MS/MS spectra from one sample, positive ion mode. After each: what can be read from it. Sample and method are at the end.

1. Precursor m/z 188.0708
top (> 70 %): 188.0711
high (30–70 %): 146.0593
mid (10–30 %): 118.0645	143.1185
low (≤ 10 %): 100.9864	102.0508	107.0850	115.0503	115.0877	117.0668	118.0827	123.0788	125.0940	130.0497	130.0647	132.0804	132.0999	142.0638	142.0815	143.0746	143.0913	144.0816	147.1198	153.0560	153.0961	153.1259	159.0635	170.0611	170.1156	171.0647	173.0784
The ion is C11H10NO2+. Estimated probability 0.99. Eluted at 0.8 min.
Peaks:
  118.0645 C8H8N+
  130.0647 C9H8N+
  132.0804 C9H10N+
  144.0816 C10H10N+
  146.0593 C9H8NO+
  170.0611 C11H8NO+
  188.0711 C11H10NO2+ (precursor)

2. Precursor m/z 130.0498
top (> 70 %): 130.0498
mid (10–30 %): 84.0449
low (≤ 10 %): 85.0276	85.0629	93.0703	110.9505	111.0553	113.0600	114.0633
The ion is C5H8NO3+. Estimated probability 1.00. Eluted at 0.8 min.
Peaks:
  84.0449 C4H6NO+
  85.0276 C4H5O2+
  130.0498 C5H8NO3+ (precursor)
Structure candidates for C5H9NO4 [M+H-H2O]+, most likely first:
  glutamic acid, NC(CCC(=O)O)C(=O)O, p=30%
  other, p=70%

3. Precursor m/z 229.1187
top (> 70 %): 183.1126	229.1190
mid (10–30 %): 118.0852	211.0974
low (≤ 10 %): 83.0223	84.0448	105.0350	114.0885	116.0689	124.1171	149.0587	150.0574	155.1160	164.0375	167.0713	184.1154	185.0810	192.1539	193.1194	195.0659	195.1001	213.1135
C10H17N2O4+; most likely C10H16N2O4 as [M+H]+. No structure assigned. Class: Carboxylic acids and derivatives. Estimated probability 0.94. Eluted at 1.4 min.
Peaks:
  84.0448 C4H6NO+
  183.1126 C9H15N2O2+
  229.1190 C10H17N2O4+ (precursor)
Structure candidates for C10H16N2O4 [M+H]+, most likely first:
  Pyroglutamylvaline, CC(C)C(NC(=O)C1CCC(=O)N1)C(=O)O, p=22%
  other, p=78%

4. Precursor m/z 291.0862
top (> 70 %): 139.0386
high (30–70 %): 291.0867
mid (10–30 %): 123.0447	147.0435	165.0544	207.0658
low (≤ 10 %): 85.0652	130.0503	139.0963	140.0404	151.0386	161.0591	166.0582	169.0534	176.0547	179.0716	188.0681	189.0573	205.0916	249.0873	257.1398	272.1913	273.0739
Formula C15H14O6, ion [M+H]+. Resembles epicatechin (Oc1cc(O)c2c(c1)OC(c1ccc(O)c(O)c1)C(O)C2) but not peak for peak; possibly an isomer. Alternative with the same formula: 3`,4,4`,5,7-Pentahydroxyflavan (Oc1cc(O)c2c(c1)OC(c1ccc(O)c(O)c1)CC2O). Class: Phenylpropanoids and polyketides / Flavonoids. Eluted at 1.9 min.
Peaks:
  123.0447 C7H7O2+
  139.0386 C7H7O3+
  147.0435 C9H7O2+
  151.0386 C8H7O3+
  161.0591 C10H9O2+
  165.0544 C9H9O3+
  207.0658 C11H11O4+
  291.0867 C15H15O6+ (precursor)

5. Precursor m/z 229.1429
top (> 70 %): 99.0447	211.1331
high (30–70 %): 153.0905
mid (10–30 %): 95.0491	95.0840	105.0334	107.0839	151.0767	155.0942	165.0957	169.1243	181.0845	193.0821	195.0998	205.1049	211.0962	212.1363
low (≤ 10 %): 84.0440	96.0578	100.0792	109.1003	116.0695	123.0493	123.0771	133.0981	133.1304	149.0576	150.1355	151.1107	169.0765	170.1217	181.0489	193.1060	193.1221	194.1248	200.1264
The ion is C12H21O4+. Estimated probability 0.92. Eluted at 2.3 min.
Peaks:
  95.0491 C6H7O+
  99.0447 C5H7O2+
  105.0334 C7H5O+
  153.0905 C9H13O2+
  193.1221 C12H17O2+
  211.1331 C12H19O3+

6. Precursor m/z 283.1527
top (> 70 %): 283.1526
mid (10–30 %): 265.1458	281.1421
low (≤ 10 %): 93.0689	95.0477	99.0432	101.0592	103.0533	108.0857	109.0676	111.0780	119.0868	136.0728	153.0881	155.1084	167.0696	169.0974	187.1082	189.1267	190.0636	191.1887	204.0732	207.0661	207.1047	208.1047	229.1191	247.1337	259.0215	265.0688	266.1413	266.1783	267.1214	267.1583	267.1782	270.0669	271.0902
No confident match or formula. Eluted at 2.4 min.

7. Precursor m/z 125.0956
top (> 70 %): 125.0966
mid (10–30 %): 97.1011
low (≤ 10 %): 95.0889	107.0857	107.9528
The ion is C8H13O+. Estimated probability 0.96. Eluted at 2.8 min.
Peaks:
  97.1011 C7H13+
  107.0857 C8H11+
  125.0966 C8H13O+ (precursor)

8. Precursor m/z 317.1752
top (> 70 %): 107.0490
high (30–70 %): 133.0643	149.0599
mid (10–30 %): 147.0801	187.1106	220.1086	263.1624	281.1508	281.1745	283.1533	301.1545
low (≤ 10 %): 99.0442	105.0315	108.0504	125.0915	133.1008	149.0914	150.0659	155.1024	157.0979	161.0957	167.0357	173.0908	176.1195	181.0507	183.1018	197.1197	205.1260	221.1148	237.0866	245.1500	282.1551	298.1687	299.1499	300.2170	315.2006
The ion is C19H25O4+. Estimated probability 0.97. Eluted at 3.3 min.
Peaks:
  99.0442 C5H7O2+
  107.0490 C7H7O+
  133.0643 C9H9O+
  133.1008 C10H13+
  147.0801 C10H11O+
  149.0599 C9H9O2+
  161.0957 C11H13O+
  181.0507 C9H9O4+
  183.1018 C10H15O3+

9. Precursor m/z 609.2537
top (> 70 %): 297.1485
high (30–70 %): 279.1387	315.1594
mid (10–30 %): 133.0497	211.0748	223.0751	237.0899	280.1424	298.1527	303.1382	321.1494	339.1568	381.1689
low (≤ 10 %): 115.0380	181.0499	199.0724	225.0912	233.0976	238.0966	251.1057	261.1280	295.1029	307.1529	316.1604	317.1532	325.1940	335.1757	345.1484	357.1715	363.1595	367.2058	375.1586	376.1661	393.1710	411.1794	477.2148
C30H41O13+; most likely C30H40O13 as [M+H]+. No structure assigned. Estimated probability 0.99. Eluted at 3.3 min.
Peaks:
  133.0497 C5H9O4+
  181.0499 C9H9O4+
  211.0748 C14H11O2+
  223.0751 C15H11O2+
  225.0912 C15H13O2+
  261.1280 C19H17O+
  279.1387 C19H19O2+
  295.1029 C11H19O9+
  297.1485 C19H21O3+
  303.1382 C21H19O2+
  315.1594 C19H23O4+
  321.1494 C21H21O3+
  357.1715 C21H25O5+
  381.1689 C23H25O5+
  411.1794 C24H27O6+

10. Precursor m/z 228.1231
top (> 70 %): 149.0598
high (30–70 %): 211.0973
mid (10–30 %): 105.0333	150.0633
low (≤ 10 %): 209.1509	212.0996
The ion is C11H18NO4+. Class: Benzene and substituted derivatives. Estimated probability 1.00. Eluted at 3.4 min.
Peaks:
  105.0333 C7H5O+
  149.0598 C9H9O2+
  211.0973 C11H15O4+

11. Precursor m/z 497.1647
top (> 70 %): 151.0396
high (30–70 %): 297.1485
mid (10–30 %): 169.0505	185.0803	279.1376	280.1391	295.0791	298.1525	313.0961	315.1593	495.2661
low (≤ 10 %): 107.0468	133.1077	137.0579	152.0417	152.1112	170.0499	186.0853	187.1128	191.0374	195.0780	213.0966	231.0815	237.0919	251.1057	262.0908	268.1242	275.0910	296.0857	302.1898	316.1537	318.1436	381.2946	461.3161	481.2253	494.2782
The ion is C23H29O12+. Class: Tannins. Estimated probability 0.93. Eluted at 3.5 min.
Peaks:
  151.0396 C8H7O3+
  169.0505 C8H9O4+
  185.0803 C9H13O4+
  187.1128 C13H15O+
  213.0966 C7H17O7+
  231.0815 C17H11O+
  237.0919 C16H13O2+
  275.0910 C15H15O5+
  279.1376 C19H19O2+
  297.1485 C19H21O3+
  315.1593 C19H23O4+
Structure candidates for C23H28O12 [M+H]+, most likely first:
  COc1cc(C(=O)OCC2OC(Oc3cc(OC)c(OC)c(OC)c3)C(O)C(O)C2O)ccc1O, p=14%
  other, p=86%

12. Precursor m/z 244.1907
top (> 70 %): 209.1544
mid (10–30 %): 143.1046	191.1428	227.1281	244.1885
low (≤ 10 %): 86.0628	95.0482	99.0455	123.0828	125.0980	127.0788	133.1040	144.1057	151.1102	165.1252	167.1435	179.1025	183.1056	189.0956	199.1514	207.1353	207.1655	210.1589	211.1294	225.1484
The ion is C13H26NO3+. Estimated probability 0.99. Eluted at 3.6 min.
Peaks:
  167.1435 C11H19O+
  191.1428 C13H19O+
  209.1544 C13H21O2+
  244.1885 C13H26NO3+ (precursor)

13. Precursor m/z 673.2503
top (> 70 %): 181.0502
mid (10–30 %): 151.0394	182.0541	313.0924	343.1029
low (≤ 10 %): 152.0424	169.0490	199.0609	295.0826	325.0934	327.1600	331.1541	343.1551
The ion is C34H41O14+. Estimated probability 0.97. Eluted at 3.7 min.
Peaks:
  151.0394 C8H7O3+
  169.0490 C8H9O4+
  181.0502 C9H9O4+
  199.0609 C9H11O5+
  295.0826 C14H15O7+
  313.0924 C14H17O8+
  325.0934 C15H17O8+
  331.1541 C19H23O5+
  343.1029 C15H19O9+

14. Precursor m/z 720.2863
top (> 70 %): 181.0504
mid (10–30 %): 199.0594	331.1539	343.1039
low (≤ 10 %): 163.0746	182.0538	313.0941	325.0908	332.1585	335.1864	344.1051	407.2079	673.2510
C35H46NO15+; most likely C35H42O15 as [M+NH4]+. No structure assigned. Class: Tannins. Estimated probability 0.95. Eluted at 3.7 min.
Peaks:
  181.0504 C9H9O4+
  199.0594 C9H11O5+
  325.0908 C15H17O8+
  331.1539 C19H23O5+
  343.1039 C15H19O9+
  673.2510 C34H41O14+
Structure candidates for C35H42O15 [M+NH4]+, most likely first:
  COc1cc(C2Oc3c(OC)cc(CCCO)cc3C2COC2OC(COC(=O)c3cc(OC)c(O)c(OC)c3)C(O)C(O)C2O)ccc1O (in silico), p=15%
  COc1cc(C2Oc3c(OC)cc(CCCO)cc3C2CO)ccc1OC1OC(COC(=O)c2cc(OC)c(O)c(OC)c2)C(O)C(O)C1O (in silico), p=6%
  other, p=79%

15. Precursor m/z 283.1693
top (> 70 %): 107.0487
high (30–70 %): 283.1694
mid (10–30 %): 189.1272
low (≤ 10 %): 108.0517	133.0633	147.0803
The ion is C19H23O2+. Estimated probability 1.00. Eluted at 3.8 min.
Peaks:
  107.0487 C7H7O+
  147.0803 C10H11O+
  189.1272 C13H17O+
  283.1694 C19H23O2+ (precursor)
Structure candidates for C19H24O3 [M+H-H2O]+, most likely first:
  Centrolobol, Oc1ccc(CCCCC(O)CCc2ccc(O)cc2)cc1, p=10%
  other, p=90%

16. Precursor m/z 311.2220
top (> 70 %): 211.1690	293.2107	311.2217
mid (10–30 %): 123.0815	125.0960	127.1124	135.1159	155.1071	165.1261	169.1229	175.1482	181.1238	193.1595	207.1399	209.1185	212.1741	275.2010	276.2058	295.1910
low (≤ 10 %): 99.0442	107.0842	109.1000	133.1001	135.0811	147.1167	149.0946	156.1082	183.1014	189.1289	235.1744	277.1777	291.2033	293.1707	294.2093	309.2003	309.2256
The ion is C18H31O4+. Estimated probability 0.99. Eluted at 3.9 min.
Peaks:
  99.0442 C5H7O2+
  123.0815 C8H11O+
  125.0960 C8H13O+
  127.1124 C8H15O+
  135.0811 C9H11O+
  147.1167 C11H15+
  155.1071 C9H15O2+
  169.1229 C10H17O2+
  175.1482 C13H19+
  183.1014 C10H15O3+
  193.1595 C13H21O+
  211.1690 C13H23O2+
  275.2010 C18H27O2+
  293.2107 C18H29O3+
  295.1910 C17H27O4+
  311.2217 C18H31O4+ (precursor)

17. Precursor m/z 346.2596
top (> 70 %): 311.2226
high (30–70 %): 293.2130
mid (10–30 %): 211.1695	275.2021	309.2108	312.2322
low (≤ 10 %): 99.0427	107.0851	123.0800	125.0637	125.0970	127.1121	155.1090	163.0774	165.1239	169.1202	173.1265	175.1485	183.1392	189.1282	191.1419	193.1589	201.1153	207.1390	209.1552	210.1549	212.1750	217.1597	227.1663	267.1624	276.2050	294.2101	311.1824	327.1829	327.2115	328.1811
C18H36NO5+; most likely C18H32O5 as [M+NH4]+. No structure assigned. Estimated probability 0.96. Eluted at 3.9 min.
Peaks:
  107.0851 C8H11+
  125.0970 C8H13O+
  127.1121 C8H15O+
  189.1282 C13H17O+
  211.1695 C13H23O2+
  275.2021 C18H27O2+
  311.2226 C18H31O4+

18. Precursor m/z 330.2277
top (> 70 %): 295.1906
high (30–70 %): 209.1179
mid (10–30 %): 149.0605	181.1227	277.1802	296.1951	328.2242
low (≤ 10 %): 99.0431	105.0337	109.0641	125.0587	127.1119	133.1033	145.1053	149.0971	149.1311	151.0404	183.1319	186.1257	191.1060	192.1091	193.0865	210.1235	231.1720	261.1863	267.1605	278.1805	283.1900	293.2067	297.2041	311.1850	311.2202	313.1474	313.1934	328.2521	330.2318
C17H32NO5+; most likely C17H28O5 as [M+NH4]+. No structure assigned. Estimated probability 0.92. Eluted at 3.9 min.
Peaks:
  109.0641 C7H9O+
  127.1119 C8H15O+
  149.0605 C9H9O2+
  181.1227 C11H17O2+
  267.1605 C15H23O4+
  277.1802 C17H25O3+
  283.1900 C16H27O4+
  295.1906 C17H27O4+
  330.2318 C17H32NO5+ (precursor)

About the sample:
Species named by the depositors: Homo sapiens
Mass spectrometer: maXis
Preparation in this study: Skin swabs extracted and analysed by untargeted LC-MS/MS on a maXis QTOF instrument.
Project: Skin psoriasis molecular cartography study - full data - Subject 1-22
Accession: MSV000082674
